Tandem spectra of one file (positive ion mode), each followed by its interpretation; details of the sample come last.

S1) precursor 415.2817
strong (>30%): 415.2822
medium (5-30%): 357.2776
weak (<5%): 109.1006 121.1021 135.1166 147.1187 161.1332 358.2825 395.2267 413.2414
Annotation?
[M+Na]+ of C24H40O4: ChenoDeoxyCholic acid, CC(CCC(=O)O)C1CCC2C3C(O)CC4CC(O)CCC4(C)C3CCC12C, or an isomer much like it. Class: Steroids and steroid derivatives. Confidence 0.92. Retention 353 s.
Peaks: m/z 109.1006 C8H13+; m/z 121.1021 C9H13+; m/z 135.1166 C10H15+; m/z 161.1332 C12H17+; m/z 415.2822 C24H40NaO4+ (precursor)
Possible structures for C24H40O4 [M+Na]+ (probability): Deoxycholic acid, CC(CCC(=O)O)C1CCC2C3CCC4CC(O)CCC4(C)C3CC(O)C12C (30%); ChenoDeoxyCholic acid, CC(CCC(=O)O)C1CCC2C3C(O)CC4CC(O)CCC4(C)C3CCC12C (6%); CC(CCC(=O)O)C1CCC2C3CCC4CC(O)CCC4(C)C3C(O)CC12C (5%); Hyodeoxycholic acid, CC(CCC(=O)O)C1CCC2C3CC(O)C4CC(O)CCC4(C)C3CCC12C (3%); something else (56%)

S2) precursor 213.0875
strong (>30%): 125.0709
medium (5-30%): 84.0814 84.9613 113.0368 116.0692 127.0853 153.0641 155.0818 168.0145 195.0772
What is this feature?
Composition C9H13N2O4+; not identified further. Confidence 0.95. Retention 62 s.
Peaks: m/z 84.0814 C5H10N+; m/z 125.0709 C6H9N2O+ loss of C3H4O3; m/z 155.0818 C7H11N2O2+ loss of C2H2O2; m/z 195.0772 C9H11N2O3+ loss of H2O
Possible structures for C9H12N2O4 [M+H]+ (probability): O=C(O)CC1NC(=O)C2CCCN2C1=O (17%); CC(=O)NC(Cc1cc(C)on1)C(=O)O (in silico) (4%); something else (79%)

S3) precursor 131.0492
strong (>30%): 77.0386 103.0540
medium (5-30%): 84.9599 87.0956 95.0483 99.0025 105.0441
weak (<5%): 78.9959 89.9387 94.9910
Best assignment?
Composition C9H7O+; not identified further. Confidence 1.00. Retention 68 s.
Peaks: m/z 77.0386 C6H5+ loss of C3H2O; m/z 103.0540 C8H7+ loss of CO

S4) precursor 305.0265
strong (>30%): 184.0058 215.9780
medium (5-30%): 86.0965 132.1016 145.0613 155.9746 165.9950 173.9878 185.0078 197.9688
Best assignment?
C10H13N2O5S2+; most likely C10H12N2O5S2 as [M+H]+. No structure assigned. Class: Carboxylic acids and derivatives. Confidence 0.93. Retention 111 s.
Peaks: m/z 145.0613 C5H9N2O3+; m/z 165.9950 C7H4NO2S+; m/z 184.0058 C7H6NO3S+; m/z 197.9688 C7H4NO2S2+; m/z 215.9780 C7H6NO3S2+ loss of C3H7NO2
Possible structures for C10H12N2O5S2 [M+H]+ (probability): NC(CSCCC(=O)c1nc(C(=O)O)cs1)C(=O)O (in silico) (22%); something else (78%)

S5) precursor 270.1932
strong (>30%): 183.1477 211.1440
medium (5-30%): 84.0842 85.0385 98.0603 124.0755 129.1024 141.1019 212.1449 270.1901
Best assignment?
C12H24N5O2+; most likely C12H23N5O2 as [M+H]+. No structure assigned. Class: Carboxylic acids and derivatives. Confidence 0.93. Retention 100 s.
Peaks: m/z 98.0603 C5H8NO+; m/z 124.0755 C7H10NO+; m/z 129.1024 C6H13N2O+; m/z 141.1019 C7H13N2O+; m/z 211.1440 C11H19N2O2+ loss of CH5N3; m/z 270.1901 C12H24N5O2+ (precursor)
Possible structures for C12H23N5O2 [M+H]+ (probability): cyclo(L-Leu-Arg), CC(C)CC1NC(=O)C(CCCNC(=N)N)NC1=O (49%); CCC(C)C1NC(=O)C(CCCNC(=N)N)NC1=O (in silico) (8%); something else (43%)

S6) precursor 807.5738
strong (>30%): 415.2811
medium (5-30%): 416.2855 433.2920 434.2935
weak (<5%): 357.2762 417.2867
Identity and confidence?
Composition C48H80NaO8+; not identified further. Class: Steroids and steroid derivatives. Confidence 1.00. Retention 353 s.
Peaks: m/z 357.2762 C22H38NaO2+; m/z 415.2811 C24H40NaO4+; m/z 433.2920 C24H42NaO5+

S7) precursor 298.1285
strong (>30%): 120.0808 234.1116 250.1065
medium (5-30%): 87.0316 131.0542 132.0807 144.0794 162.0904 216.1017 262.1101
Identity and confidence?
C14H20NO6+; most likely C14H19NO6 as [M+H]+. No structure assigned. Confidence 0.89. Retention 79 s.
Peaks: m/z 120.0808 C8H10N+; m/z 132.0807 C9H10N+; m/z 162.0904 C10H12NO+; m/z 216.1017 C13H14NO2+ loss of CH6O4; m/z 234.1116 C13H16NO3+ loss of CH2O2 + H2O; m/z 250.1065 C13H16NO4+ loss of CH4O2
Possible structures for C14H19NO6 [M+H]+ (probability): O=C(O)C(Cc1ccccc1)NCC(=O)C(O)C(O)CO (22%); O=C(O)C(Cc1ccccc1)NCC1(O)OCC(O)C1O (10%); O=CC(NC(Cc1ccccc1)C(=O)O)C(O)C(O)CO (in silico) (3%); something else (65%)

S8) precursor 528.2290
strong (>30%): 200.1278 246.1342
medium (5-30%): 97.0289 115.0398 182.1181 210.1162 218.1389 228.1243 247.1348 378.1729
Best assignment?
Composition C21H38NO14+; not identified further. Confidence 0.97. Retention 59 s.
Peaks: m/z 97.0289 C5H5O2+; m/z 115.0398 C5H7O3+; m/z 182.1181 C10H16NO2+; m/z 200.1278 C10H18NO3+; m/z 218.1389 C10H20NO4+; m/z 228.1243 C11H18NO4+; m/z 246.1342 C11H20NO5+

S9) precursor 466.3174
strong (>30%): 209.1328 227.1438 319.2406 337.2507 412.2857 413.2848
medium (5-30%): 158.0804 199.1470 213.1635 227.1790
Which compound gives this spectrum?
C26H43NO6, [M+H]+: glycocholic acid or an isomer (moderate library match). CC(CCC(=O)NCC(=O)O)C1CCC2C3C(O)CC4CC(O)CCC4(C)C3CC(O)C12C. Belongs to Lipids and lipid-like molecules / Steroids and steroid derivatives. Retention 253 s.
Peaks: m/z 158.0804 C7H12NO3+; m/z 199.1470 C15H19+; m/z 209.1328 C16H17+; m/z 213.1635 C16H21+; m/z 227.1438 C16H19O+; m/z 227.1790 C17H23+; m/z 319.2406 C24H31+; m/z 337.2507 C24H33O+; m/z 412.2857 C26H38NO3+ loss of 3 H2O

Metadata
Acquired on: maXis
Preparation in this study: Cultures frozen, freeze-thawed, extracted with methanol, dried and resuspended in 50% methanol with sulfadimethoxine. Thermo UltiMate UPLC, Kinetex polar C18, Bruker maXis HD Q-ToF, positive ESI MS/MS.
Run details: strain: Bacteroides eggerthii 1_2_48FAA; time: 72 h anaerobic incubation; medium: fecal culture medium with bile salts; extract: methanol; method: polar C18 reverse phase, positive ESI, maXis Q-ToF; run type: medium control
Dataset: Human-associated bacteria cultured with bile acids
